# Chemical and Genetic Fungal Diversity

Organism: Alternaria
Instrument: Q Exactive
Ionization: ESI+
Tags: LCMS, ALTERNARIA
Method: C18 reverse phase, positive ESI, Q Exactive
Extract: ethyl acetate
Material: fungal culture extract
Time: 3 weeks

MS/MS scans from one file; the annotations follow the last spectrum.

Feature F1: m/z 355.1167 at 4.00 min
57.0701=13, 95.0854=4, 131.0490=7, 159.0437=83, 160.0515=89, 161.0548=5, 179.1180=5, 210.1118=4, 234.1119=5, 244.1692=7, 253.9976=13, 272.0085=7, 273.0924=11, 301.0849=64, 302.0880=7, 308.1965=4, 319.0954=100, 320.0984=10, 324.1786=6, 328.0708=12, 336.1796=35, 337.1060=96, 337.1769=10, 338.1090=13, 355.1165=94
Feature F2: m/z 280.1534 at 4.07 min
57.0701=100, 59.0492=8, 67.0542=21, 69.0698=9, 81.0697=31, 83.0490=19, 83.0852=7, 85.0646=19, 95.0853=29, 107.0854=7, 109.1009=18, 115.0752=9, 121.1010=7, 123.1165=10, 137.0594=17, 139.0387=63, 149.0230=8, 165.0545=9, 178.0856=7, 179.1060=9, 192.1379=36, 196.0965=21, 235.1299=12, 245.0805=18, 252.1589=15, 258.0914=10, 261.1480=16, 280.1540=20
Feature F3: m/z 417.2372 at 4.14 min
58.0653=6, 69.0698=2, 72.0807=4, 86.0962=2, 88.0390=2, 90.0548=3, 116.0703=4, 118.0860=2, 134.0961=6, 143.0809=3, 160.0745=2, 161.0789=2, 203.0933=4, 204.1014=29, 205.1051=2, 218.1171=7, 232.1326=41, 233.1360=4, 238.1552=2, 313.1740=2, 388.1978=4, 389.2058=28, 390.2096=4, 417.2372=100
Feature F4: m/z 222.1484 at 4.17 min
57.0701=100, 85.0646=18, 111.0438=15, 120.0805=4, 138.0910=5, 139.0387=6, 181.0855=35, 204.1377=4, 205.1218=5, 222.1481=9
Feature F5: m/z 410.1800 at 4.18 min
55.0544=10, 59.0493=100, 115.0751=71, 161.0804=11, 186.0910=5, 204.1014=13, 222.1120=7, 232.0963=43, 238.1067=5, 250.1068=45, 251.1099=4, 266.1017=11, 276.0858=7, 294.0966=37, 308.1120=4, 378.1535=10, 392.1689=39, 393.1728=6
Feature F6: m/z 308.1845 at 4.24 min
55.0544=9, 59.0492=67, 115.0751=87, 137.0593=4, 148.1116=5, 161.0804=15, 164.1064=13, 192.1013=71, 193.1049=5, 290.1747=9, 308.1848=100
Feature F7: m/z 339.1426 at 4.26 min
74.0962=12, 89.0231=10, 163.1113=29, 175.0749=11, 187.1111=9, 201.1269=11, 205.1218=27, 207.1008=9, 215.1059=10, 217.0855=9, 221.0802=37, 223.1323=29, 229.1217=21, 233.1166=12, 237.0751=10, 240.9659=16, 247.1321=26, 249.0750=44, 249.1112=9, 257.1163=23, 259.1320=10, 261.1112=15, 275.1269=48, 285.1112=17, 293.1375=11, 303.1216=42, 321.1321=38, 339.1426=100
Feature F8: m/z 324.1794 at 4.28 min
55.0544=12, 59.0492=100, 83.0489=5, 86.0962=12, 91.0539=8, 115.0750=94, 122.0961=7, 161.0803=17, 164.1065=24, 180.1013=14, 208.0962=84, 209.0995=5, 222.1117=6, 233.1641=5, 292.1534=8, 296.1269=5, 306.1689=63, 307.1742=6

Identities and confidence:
F1 (355.1167): Composition C20H19O6+; not identified further.
Fragment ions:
m/z 355.1165 C20H19O6+ (precursor)
m/z 337.1060 C20H17O5+ (loss of H2O)
m/z 319.0954 C20H15O4+ (loss of 2 H2O)
m/z 301.0849 C20H13O3+ (loss of 3 H2O)
m/z 160.0515 C10H8O2+•
m/z 159.0437 C10H7O2+
m/z 131.0490 C9H7O+
m/z 95.0854 C7H11+
m/z 57.0701 C4H9+
F2 (280.1534): Ion formula probably C15H22NO4+.
Fragment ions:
m/z 280.1540 C15H22NO4+ (precursor)
m/z 252.1589 C14H22NO3+ (loss of CO)
m/z 196.0965 C10H14NO3+ (loss of C5H8O)
m/z 192.1379 C12H18NO+ (loss of C3H4O3)
m/z 179.1060 C11H15O2+
m/z 178.0856 C10H12NO2+
m/z 165.0545 C9H9O3+
m/z 149.0230 C8H5O3+
m/z 139.0387 C7H7O3+
m/z 137.0594 C8H9O2+
m/z 123.1165 C9H15+
m/z 121.1010 C9H13+
m/z 115.0752 C6H11O2+
m/z 109.1009 C8H13+
m/z 107.0854 C8H11+
m/z 95.0853 C7H11+
m/z 85.0646 C5H9O+
m/z 83.0852 C6H11+
m/z 83.0490 C5H7O+
m/z 81.0697 C6H9+
m/z 69.0698 C5H9+
m/z 67.0542 C5H7+
m/z 59.0492 C3H7O+
m/z 57.0701 C4H9+
F3 (417.2372): C23H33N2O5+; most likely C23H32N2O5 as [M+H]+. No structure assigned.
Fragment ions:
m/z 417.2372 C23H33N2O5+ (precursor)
m/z 389.2058 C21H29N2O5+ (loss of C2H4)
m/z 313.1740 C15H25N2O5+
m/z 232.1326 C14H18NO2+
m/z 218.1171 C13H16NO2+
m/z 204.1014 C12H14NO2+
m/z 160.0745 C10H10NO+
m/z 143.0809 C6H11N2O2+
m/z 134.0961 C9H12N+
m/z 118.0860 C5H12NO2+
m/z 116.0703 C5H10NO2+
m/z 90.0548 C3H8NO2+
m/z 88.0390 C3H6NO2+
m/z 86.0962 C5H12N+
m/z 72.0807 C4H10N+
m/z 69.0698 C5H9+
m/z 58.0653 C3H8N+
F4 (222.1484): Composition C13H20NO2+; not identified further.
Fragment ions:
m/z 222.1481 C13H20NO2+ (precursor)
m/z 205.1218 C13H17O2+ (loss of NH3)
m/z 204.1377 C13H18NO+ (loss of H2O)
m/z 111.0438 C6H7O2+
m/z 85.0646 C5H9O+
m/z 57.0701 C4H9+
F5 (410.1800): Composition C20H28NO8+; not identified further. Confidence 0.99.
Fragment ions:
m/z 392.1689 C20H26NO7+ (loss of H2O)
m/z 378.1535 C19H24NO7+ (loss of CH4O)
m/z 308.1120 C15H18NO6+
m/z 294.0966 C14H16NO6+
m/z 276.0858 C14H14NO5+
m/z 266.1017 C13H16NO5+
m/z 250.1068 C13H16NO4+
m/z 238.1067 C12H16NO4+
m/z 232.0963 C13H14NO3+
m/z 222.1120 C12H16NO3+
m/z 204.1014 C12H14NO2+
m/z 186.0910 C12H12NO+
m/z 161.0804 C7H13O4+
m/z 115.0751 C6H11O2+
m/z 59.0493 C3H7O+
m/z 55.0544 C4H7+
F6 (308.1845): C17H26NO4+; most likely C17H25NO4 as [M+H]+. No structure assigned.
Fragment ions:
m/z 308.1848 C17H26NO4+ (precursor)
m/z 290.1747 C17H24NO3+ (loss of H2O)
m/z 192.1013 C11H14NO2+
m/z 164.1064 C10H14NO+
m/z 161.0804 C7H13O4+
m/z 148.1116 C10H14N+
m/z 137.0593 C8H9O2+
m/z 115.0751 C6H11O2+
m/z 59.0492 C3H7O+
m/z 55.0544 C4H7+
F7 (339.1426): C17H23O7+; most likely C17H22O7 as [M+H]+. No structure assigned. Confidence 0.94.
Fragment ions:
m/z 339.1426 C17H23O7+ (precursor)
m/z 321.1321 C17H21O6+ (loss of H2O)
m/z 303.1216 C17H19O5+ (loss of 2 H2O)
m/z 293.1375 C16H21O5+ (loss of CH2O2)
m/z 285.1112 C17H17O4+ (loss of 3 H2O)
m/z 275.1269 C16H19O4+ (loss of CH2O2 + H2O)
m/z 261.1112 C15H17O4+ (loss of C2H6O3)
m/z 259.1320 C16H19O3+ (loss of CH4O4)
m/z 257.1163 C16H17O3+ (loss of CH6O4)
m/z 249.1112 C14H17O4+ (loss of C3H6O3)
m/z 249.0750 C13H13O5+ (loss of C4H10O2)
m/z 247.1321 C15H19O3+ (loss of C2H4O4)
m/z 237.0751 C12H13O5+
m/z 233.1166 C14H17O3+
m/z 229.1217 C15H17O2+
m/z 223.1323 C13H19O3+
m/z 221.0802 C12H13O4+
m/z 217.0855 C13H13O3+
m/z 215.1059 C14H15O2+
m/z 207.1008 C12H15O3+
m/z 205.1218 C13H17O2+
m/z 201.1269 C14H17O+
m/z 187.1111 C13H15O+
m/z 175.0749 C11H11O2+
m/z 163.1113 C11H15O+
m/z 89.0231 C3H5O3+
F8 (324.1794): Composition C17H26NO5+; not identified further.
Fragment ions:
m/z 306.1689 C17H24NO4+ (loss of H2O)
m/z 292.1534 C16H22NO4+ (loss of CH4O)
m/z 222.1117 C12H16NO3+
m/z 208.0962 C11H14NO3+
m/z 180.1013 C10H14NO2+
m/z 164.1065 C10H14NO+
m/z 161.0803 C7H13O4+
m/z 122.0961 C8H12N+
m/z 115.0750 C6H11O2+
m/z 91.0539 C7H7+
m/z 86.0962 C5H12N+
m/z 83.0489 C5H7O+
m/z 59.0492 C3H7O+
m/z 55.0544 C4H7+
